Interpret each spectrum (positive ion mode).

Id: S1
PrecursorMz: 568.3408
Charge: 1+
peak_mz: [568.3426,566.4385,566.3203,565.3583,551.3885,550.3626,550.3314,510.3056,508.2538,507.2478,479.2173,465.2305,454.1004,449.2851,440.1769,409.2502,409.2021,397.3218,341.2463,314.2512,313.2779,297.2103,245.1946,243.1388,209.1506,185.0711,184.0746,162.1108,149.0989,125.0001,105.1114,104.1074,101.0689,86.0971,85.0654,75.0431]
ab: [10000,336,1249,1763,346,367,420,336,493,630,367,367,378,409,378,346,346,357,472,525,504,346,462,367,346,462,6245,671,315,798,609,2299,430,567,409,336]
annotation: ["C30H51NO7P+ (precursor)",null,null,null,null,null,"C30H49NO6P+ (loss of H2O)",null,null,null,null,null,null,"C26H42O4P+",null,"C23H38O4P+",null,null,null,"C21H32NO+",null,null,null,null,null,null,null,null,null,"C2H6O4P+",null,"C5H14NO+",null,"C5H12N+","C5H9O+","C3H7O2+"]
Interpretation: Lipid: LPC 22:6 (C30H50NO7P, [M+H]+). Double-bond position and branching are not determined. Elutes at 446 s.

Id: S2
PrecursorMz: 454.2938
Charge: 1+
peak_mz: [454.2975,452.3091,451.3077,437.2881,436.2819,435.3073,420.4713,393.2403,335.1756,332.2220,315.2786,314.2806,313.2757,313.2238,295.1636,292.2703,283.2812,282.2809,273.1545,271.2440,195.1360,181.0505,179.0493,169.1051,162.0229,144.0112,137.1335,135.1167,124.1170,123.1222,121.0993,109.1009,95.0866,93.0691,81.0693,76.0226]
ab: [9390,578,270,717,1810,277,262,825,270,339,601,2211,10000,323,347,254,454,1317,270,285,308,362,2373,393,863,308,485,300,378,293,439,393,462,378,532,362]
annotation: ["C21H45NO7P+ (precursor)",null,null,null,"C21H43NO6P+ (loss of H2O)",null,null,"C19H38O6P+ (loss of C2H7NO)",null,null,null,null,"C19H37O3+",null,null,null,null,"C18H36NO+",null,null,null,null,null,null,null,null,"C10H17+",null,null,null,null,null,"C7H11+",null,"C6H9+",null]
Interpretation: Fragments are those of a lysophosphatidylethanolamine. Mass fits LPE 16:0, C21H44NO7P, as [M+H]+. Elutes at 450 s.

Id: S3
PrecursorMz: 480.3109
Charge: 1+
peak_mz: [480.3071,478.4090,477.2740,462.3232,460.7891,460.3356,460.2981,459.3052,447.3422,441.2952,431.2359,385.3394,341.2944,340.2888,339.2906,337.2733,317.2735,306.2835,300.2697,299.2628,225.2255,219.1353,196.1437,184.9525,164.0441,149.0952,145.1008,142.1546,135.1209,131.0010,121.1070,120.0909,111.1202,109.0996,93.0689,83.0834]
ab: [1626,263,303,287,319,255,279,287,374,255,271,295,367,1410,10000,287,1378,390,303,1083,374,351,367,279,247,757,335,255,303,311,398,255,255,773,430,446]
annotation: ["C23H47NO7P+ (precursor)",null,null,null,null,null,null,null,null,null,null,null,null,"C20H38NO3+","C21H39O3+",null,null,null,null,null,null,null,null,null,null,"C10H13O+",null,null,null,null,null,null,null,null,"C7H9+",null]
Interpretation: [M+H]+ of LPE 18:1, C23H46NO7P (rule-based lipid annotation). Elutes at 459 s.

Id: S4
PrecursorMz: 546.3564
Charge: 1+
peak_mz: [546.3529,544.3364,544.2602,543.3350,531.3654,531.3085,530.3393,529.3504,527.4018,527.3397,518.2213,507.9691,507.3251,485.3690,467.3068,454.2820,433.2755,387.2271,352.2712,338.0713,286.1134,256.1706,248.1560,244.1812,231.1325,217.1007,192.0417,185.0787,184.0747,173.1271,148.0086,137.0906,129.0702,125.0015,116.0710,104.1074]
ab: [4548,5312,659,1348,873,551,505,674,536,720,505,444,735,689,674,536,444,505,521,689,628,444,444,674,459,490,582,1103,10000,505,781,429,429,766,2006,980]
annotation: ["C28H53NO7P+ (precursor)",null,null,null,null,null,null,null,null,null,null,null,null,null,null,null,"C22H42O6P+",null,null,null,null,null,null,null,null,null,"C6H11NO4P+",null,null,null,null,null,"C10H9+","C2H6O4P+","C5H10NO2+","C5H14NO+"]
Interpretation: Level 3: LPC 20:3 | C28H52NO7P | [M+H]+. The chain is known only by its carbons and double bonds. Elutes at 452 s.

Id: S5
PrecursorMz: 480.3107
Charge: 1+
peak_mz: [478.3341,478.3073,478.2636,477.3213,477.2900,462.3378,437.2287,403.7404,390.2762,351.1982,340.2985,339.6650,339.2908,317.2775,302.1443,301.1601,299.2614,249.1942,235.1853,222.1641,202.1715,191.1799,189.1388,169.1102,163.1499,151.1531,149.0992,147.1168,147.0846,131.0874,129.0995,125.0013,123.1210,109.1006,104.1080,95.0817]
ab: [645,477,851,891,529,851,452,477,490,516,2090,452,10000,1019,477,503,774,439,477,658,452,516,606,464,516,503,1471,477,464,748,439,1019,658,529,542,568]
annotation: [null,null,null,null,null,null,null,null,"C20H41NO4P+ (loss of C3H6O3)","C16H32O6P+",null,null,"C21H39O3+",null,null,null,"C18H35O3+",null,null,null,null,"C14H23+",null,null,"C12H19+",null,null,"C11H15+",null,"C10H11+",null,null,null,"C8H13+",null,null]
Interpretation: [M+H]+ of LPE 18:1, C23H46NO7P (rule-based lipid annotation). Double-bond position and branching are not determined. Elutes at 460 s.

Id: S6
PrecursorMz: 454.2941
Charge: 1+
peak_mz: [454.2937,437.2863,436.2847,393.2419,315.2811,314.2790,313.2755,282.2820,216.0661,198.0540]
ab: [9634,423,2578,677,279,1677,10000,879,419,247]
annotation: [null,null,"C21H43NO6P+ (loss of H2O)","C19H38O6P+ (loss of C2H7NO)",null,null,"C19H37O3+","C18H36NO+",null,null]
Interpretation: Lipid: LPE 16:0 (C21H44NO7P, [M+H]+). Elutes at 452 s.

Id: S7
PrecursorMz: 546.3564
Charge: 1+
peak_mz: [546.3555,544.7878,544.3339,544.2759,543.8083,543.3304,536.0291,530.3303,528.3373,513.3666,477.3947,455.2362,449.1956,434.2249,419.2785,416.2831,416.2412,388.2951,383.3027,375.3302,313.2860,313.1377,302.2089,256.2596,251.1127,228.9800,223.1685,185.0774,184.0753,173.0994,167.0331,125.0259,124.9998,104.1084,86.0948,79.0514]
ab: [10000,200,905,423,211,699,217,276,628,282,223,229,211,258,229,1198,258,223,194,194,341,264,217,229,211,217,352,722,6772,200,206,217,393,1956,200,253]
annotation: ["C28H53NO7P+ (precursor)",null,null,null,null,null,null,"C27H49NO7P+ (loss of CH4)",null,null,null,null,null,null,null,null,null,null,null,null,null,null,null,null,null,null,"C14H23O2+",null,null,null,null,null,"C2H6O4P+","C5H14NO+",null,null]
Interpretation: Fragments are those of a lysophosphatidylcholine. Mass fits LPC 20:3, C28H52NO7P, as [M+H]+. Elutes at 460 s.

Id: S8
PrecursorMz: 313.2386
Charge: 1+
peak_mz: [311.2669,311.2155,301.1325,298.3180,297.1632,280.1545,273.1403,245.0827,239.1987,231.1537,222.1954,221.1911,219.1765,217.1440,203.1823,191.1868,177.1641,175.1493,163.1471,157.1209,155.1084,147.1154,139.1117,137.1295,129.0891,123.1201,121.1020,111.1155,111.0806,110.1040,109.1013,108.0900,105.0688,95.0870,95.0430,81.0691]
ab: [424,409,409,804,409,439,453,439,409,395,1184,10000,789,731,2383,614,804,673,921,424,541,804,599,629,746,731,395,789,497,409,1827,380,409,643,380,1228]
annotation: [null,null,null,null,null,null,null,null,null,null,null,"C15H25O+ (loss of C3H8O3)","C15H23O+ (loss of C3H10O3)","C11H21O4+ (loss of C7H12)","C15H23+",null,"C13H21+",null,"C12H19+",null,"C9H15O2+",null,"C9H15O+",null,null,null,null,"C8H15+","C7H11O+",null,"C8H13+",null,"C8H9+","C7H11+",null,"C6H9+"]
Interpretation: C18H33O4+; most likely C18H32O4 as [M+H]+. No structure assigned. Confidence 0.81. Elutes at 450 s.

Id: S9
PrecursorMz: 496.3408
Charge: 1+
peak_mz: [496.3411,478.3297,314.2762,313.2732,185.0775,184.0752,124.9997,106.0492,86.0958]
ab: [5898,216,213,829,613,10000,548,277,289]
annotation: ["C24H51NO7P+ (precursor)",null,null,"C19H37O3+",null,null,"C2H6O4P+",null,null]
Interpretation: The ion is C24H51NO7P+. Confidence 0.99. Elutes at 448 s.

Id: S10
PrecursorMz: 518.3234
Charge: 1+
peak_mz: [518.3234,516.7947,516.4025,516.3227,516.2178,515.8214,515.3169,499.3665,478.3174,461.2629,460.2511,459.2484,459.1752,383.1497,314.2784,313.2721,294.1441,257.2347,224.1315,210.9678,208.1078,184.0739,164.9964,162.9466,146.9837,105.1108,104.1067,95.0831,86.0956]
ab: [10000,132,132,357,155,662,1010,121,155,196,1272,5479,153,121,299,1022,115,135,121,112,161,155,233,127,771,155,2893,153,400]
annotation: ["C24H50NNaO7P+ (precursor)",null,null,null,null,null,null,null,null,null,null,"C21H41NaO7P+ (loss of C3H9N)",null,null,null,"C19H37O3+",null,null,null,null,null,null,null,null,null,null,"C5H14NO+",null,"C5H12N+"]
Interpretation: Level 3: C24H50NO7P | [M+Na]+ | LPC 16:0 or isomer. Elutes at 457 s.

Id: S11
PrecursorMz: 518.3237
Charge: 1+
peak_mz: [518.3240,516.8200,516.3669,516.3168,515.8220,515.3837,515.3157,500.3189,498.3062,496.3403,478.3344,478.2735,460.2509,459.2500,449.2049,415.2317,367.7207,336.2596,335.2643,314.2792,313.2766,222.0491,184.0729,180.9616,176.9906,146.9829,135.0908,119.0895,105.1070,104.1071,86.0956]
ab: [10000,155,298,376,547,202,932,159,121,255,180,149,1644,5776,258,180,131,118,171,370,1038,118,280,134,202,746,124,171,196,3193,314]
annotation: ["C24H50NNaO7P+ (precursor)",null,null,null,null,null,null,null,null,null,null,null,null,"C21H41NaO7P+ (loss of C3H9N)",null,null,null,null,null,null,"C19H37O3+",null,null,null,null,"C2H5NaO4P+",null,null,null,"C5H14NO+","C5H12N+"]
Interpretation: Lipid LPC 16:0 (C24H50NO7P, [M+Na]+); chains and positions are not fixed. Confidence 0.92. Elutes at 456 s.

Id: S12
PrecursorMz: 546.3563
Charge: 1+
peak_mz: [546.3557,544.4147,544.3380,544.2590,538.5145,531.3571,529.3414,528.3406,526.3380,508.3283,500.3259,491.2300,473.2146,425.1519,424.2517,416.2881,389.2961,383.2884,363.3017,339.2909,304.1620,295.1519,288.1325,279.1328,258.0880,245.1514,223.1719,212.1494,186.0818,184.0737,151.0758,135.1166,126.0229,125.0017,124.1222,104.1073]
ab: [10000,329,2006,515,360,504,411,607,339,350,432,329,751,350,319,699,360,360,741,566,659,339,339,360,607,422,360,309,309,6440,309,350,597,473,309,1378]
annotation: ["C28H53NO7P+ (precursor)",null,null,null,null,null,null,null,null,null,null,null,null,null,"C19H39NO7P+",null,null,null,"C20H44O3P+","C21H39O3+",null,null,null,null,"C11H17NO4P+",null,"C14H23O2+",null,null,"C5H15NO4P+","C9H11O2+","C10H15+",null,"C2H6O4P+",null,"C5H14NO+"]
Interpretation: [M+H]+ of LPC 20:3, C28H52NO7P (rule-based lipid annotation). Double-bond position and branching are not determined. Elutes at 461 s.

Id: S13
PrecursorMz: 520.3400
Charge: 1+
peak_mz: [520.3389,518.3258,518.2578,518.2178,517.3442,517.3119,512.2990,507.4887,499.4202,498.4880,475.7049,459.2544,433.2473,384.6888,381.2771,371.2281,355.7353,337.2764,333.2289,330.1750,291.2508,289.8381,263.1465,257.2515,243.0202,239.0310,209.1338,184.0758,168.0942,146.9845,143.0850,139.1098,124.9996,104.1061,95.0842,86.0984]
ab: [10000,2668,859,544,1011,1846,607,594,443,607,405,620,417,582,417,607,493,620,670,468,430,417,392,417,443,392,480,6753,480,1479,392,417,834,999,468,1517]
annotation: ["C26H51NO7P+ (precursor)",null,null,null,null,null,null,null,null,null,null,null,null,null,"C19H42O5P+",null,null,"C21H37O3+",null,null,null,null,"C19H19O+",null,null,"C7H12O7P+","C16H17+",null,null,"C4H4O4P+","C11H11+",null,"C2H6O4P+","C5H14NO+","C7H11+","C5H12N+"]
Interpretation: The ion is C26H51NO7P+. Confidence 0.91. Elutes at 448 s.

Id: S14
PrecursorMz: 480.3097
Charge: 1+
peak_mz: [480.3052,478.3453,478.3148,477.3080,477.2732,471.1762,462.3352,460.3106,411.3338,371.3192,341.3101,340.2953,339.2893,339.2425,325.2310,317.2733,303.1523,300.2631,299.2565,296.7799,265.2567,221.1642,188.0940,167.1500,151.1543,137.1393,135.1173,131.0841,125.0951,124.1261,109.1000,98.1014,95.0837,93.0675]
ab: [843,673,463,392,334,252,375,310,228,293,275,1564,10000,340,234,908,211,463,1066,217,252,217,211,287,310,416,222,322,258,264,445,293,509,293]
annotation: ["C23H47NO7P+ (precursor)",null,null,null,null,null,null,null,null,null,null,null,"C21H39O3+",null,null,null,null,null,"C18H35O3+",null,null,null,null,null,null,null,null,null,null,null,"C8H13+",null,null,null]
Interpretation: Fragments are those of a lysophosphatidylethanolamine. Mass fits LPE 18:1, C23H46NO7P, as [M+H]+. Double-bond position and branching are not determined. Elutes at 458 s.

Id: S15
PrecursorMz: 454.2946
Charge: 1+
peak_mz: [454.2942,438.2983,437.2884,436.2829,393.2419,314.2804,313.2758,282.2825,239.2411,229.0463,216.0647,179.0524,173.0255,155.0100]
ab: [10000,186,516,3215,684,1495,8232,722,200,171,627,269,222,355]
annotation: ["C21H45NO7P+ (precursor)",null,null,"C21H43NO6P+ (loss of H2O)","C19H38O6P+ (loss of C2H7NO)",null,"C19H37O3+","C18H36NO+",null,null,null,null,null,"C3H8O5P+"]
Interpretation: lysophosphatidylethanolamine; LPE 16:0; C21H44NO7P; [M+H]+. The spectrum gives chain length, not branching or attachment site. Elutes at 454 s.

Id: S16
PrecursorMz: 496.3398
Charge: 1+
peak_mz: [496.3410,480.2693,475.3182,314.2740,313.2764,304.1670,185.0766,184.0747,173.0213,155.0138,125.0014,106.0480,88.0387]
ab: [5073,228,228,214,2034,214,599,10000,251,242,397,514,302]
annotation: ["C24H51NO7P+ (precursor)",null,null,null,"C19H37O3+",null,null,null,null,null,null,null,null]
Interpretation: The ion is C24H51NO7P+. Confidence 1.00. Elutes at 449 s.

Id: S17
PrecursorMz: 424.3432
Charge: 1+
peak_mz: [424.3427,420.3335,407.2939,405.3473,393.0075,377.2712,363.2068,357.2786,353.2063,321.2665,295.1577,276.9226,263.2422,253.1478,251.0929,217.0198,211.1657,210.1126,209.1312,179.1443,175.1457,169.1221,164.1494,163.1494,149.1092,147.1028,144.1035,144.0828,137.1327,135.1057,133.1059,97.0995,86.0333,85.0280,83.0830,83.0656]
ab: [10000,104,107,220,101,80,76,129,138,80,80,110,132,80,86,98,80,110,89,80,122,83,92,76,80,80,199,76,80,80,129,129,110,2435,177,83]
annotation: ["C25H46NO4+ (precursor)",null,null,null,null,null,null,"C24H37O2+ (loss of CH9NO2)",null,null,null,null,null,null,null,null,null,"C11H16NO3+",null,null,null,null,null,null,null,null,"C7H14NO2+",null,null,null,null,null,null,"C4H5O2+",null,null]
Interpretation: The ion is C25H46NO4+. Likely class: Fatty Acyls. Confidence 0.95. Elutes at 462 s.

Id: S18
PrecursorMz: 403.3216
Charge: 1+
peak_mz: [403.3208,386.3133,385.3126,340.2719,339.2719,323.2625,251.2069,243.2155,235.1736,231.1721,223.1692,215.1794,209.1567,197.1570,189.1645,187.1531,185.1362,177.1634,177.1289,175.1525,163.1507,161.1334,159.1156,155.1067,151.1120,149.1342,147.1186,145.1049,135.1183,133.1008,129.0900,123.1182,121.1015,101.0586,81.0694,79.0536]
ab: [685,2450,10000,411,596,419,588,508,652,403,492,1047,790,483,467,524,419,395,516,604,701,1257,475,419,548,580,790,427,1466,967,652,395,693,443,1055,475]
annotation: ["C26H43O3+ (precursor)",null,"C26H41O2+ (loss of H2O)",null,"C24H35O+ (loss of C2H8O2)","C20H35O3+ (loss of C6H8)",null,null,null,null,"C14H23O2+","C16H23+","C13H21O2+",null,"C14H21+",null,null,null,"C12H17O+",null,null,"C12H17+",null,"C9H15O2+","C10H15O+","C11H17+","C11H15+",null,"C10H15+","C10H13+","C7H13O2+",null,"C9H13+","C5H9O2+","C6H9+","C6H7+"]
Interpretation: The ion is C26H43O3+. Confidence 1.00. Elutes at 462 s.

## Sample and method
Organism or sample type: Mus musculus
Mass spectrometer: maXis
Preparation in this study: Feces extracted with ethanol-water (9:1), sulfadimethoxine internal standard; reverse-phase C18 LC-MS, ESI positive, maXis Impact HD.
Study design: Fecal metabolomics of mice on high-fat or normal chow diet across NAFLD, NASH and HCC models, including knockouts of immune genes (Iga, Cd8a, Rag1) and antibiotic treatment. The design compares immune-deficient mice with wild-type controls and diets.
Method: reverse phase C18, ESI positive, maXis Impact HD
Extract: ethanol-water (9:1)
Time: 11 months
Material: feces
Strain: C57Bl/6
Treatment: high-fat diet
Antibiotics: none
Health: NASH, obese, no IgM
Dataset: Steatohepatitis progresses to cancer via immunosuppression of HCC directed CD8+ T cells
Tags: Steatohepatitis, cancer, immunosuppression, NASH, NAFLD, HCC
